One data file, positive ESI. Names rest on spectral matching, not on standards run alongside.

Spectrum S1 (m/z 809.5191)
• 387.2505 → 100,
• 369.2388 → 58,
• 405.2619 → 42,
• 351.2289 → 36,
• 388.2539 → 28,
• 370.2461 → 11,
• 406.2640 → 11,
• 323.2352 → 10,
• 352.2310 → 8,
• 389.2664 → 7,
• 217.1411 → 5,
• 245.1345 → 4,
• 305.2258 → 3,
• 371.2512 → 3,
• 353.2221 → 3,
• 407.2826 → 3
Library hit: 3a-7,12-diketo-cholanic-acid; C24H36O5; [2M+H]+; CC(CCC(=O)O)C1CCC2C3C(=O)CC4CC(O)CCC4(C)C3CC(=O)C12C. (Lipids and lipid-like molecules / Steroids and steroid derivatives). RT 296 s.
Assigned peaks: 405.2619: C24H37O5+; 387.2505: C24H35O4+; 323.2352: C23H31O+; 305.2258: C23H29+

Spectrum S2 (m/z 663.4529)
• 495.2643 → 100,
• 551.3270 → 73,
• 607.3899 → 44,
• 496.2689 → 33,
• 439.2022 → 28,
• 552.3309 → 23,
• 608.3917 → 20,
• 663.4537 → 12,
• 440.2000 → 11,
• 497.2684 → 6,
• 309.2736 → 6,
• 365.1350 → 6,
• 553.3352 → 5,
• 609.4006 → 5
[M+H]+ of Tris(2,4-di-tert-butylphenyl)phosphate (C42H63O4P); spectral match. CC(C)(C)c1ccc(OP(=O)(Oc2ccc(C(C)(C)C)cc2C(C)(C)C)Oc2ccc(C(C)(C)C)cc2C(C)(C)C)c(C(C)(C)C)c1. Belongs to Organic acids and derivatives / Organic phosphoric acids and derivatives. RT 754 s.
Assigned peaks: 663.4537: precursor; 607.3899: C38H56O4P+; 551.3270: C34H48O4P+; 495.2643: C30H40O4P+; 439.2022: C26H32O4P+

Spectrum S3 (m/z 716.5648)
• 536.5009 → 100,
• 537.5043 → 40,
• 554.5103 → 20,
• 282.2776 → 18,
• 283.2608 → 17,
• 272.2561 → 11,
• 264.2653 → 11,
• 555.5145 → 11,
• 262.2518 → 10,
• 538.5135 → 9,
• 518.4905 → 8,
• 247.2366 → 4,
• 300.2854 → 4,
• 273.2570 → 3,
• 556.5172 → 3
Composition C40H78NO9+; not identified further. Likely class: Sphingolipids. RT 613 s.
Assigned peaks: 555.5145: C38H67O2+; 554.5103: C34H68NO4+; 536.5009: C34H66NO3+; 518.4905: C34H64NO2+; 283.2608: C18H35O2+; 282.2776: C18H36NO+; 262.2518: C18H32N+

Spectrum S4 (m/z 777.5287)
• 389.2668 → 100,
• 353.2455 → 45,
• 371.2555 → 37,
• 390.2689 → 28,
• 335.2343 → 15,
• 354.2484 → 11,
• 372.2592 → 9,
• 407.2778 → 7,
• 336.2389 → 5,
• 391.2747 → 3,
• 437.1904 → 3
Best ion formula, uncertain: C48H73O8+. Likely class: Steroids and steroid derivatives. RT 365 s.
Assigned peaks: 407.2778: C24H39O5+; 389.2668: C24H37O4+; 371.2555: C24H35O3+; 353.2455: C24H33O2+; 335.2343: C24H31O+

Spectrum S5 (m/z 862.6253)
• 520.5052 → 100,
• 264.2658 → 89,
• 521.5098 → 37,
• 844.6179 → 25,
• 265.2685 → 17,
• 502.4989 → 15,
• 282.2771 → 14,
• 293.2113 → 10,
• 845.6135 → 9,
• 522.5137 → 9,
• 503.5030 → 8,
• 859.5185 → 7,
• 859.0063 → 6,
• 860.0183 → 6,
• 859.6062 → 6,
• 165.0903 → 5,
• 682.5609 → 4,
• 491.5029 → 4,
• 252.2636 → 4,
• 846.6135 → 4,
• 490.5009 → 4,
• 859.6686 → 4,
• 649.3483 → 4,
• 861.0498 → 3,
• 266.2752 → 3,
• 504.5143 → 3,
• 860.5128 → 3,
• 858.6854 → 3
Hex2Cer 18:1;O2/16:0, C46H87NO13, [M+H]+ (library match). Double-bond positions are not determined. Class: dihexosylceramide. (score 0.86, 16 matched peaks). RT 614 s.
Assigned peaks: 682.5609: C40H76NO7+; 520.5052: C34H66NO2+; 504.5143: C34H66NO+; 502.4989: C34H64NO+; 282.2771: C18H36NO+

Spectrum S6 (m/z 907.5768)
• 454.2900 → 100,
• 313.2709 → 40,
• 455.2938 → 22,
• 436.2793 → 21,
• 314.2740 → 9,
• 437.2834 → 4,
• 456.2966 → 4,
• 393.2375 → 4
Composition C42H89N2O14P2+; not identified further. Likely class: Glycerophospholipids. RT 399 s.
Assigned peaks: 436.2793: C21H43NO6P+

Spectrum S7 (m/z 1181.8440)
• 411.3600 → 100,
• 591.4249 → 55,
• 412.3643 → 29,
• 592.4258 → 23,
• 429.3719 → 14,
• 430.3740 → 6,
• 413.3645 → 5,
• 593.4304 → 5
Composition C70H117O14+; not identified further. Likely class: Steroids and steroid derivatives. RT 496 s.
Assigned peaks: 429.3719: C29H49O2+; 411.3600: C29H47O+

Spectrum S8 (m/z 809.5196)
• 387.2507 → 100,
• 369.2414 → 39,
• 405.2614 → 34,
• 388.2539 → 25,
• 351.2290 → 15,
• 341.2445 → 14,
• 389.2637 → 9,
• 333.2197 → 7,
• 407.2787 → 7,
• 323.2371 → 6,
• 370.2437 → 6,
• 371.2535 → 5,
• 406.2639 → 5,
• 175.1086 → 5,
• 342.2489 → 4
Composition C48H73O10+; not identified further. Likely class: Steroids and steroid derivatives. RT 285 s.
Assigned peaks: 407.2787: C24H39O5+; 405.2614: C24H37O5+; 387.2507: C24H35O4+; 369.2414: C24H33O3+; 351.2290: C24H31O2+; 333.2197: C24H29O+; 323.2371: C23H31O+

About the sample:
Sample origin: Homo sapiens
Instrument: maXis
Study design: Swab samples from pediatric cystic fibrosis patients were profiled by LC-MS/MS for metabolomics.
Clinical group: pediatric cystic fibrosis
Method: maXis LC-MS/MS
Data set: Pediatric CF samples
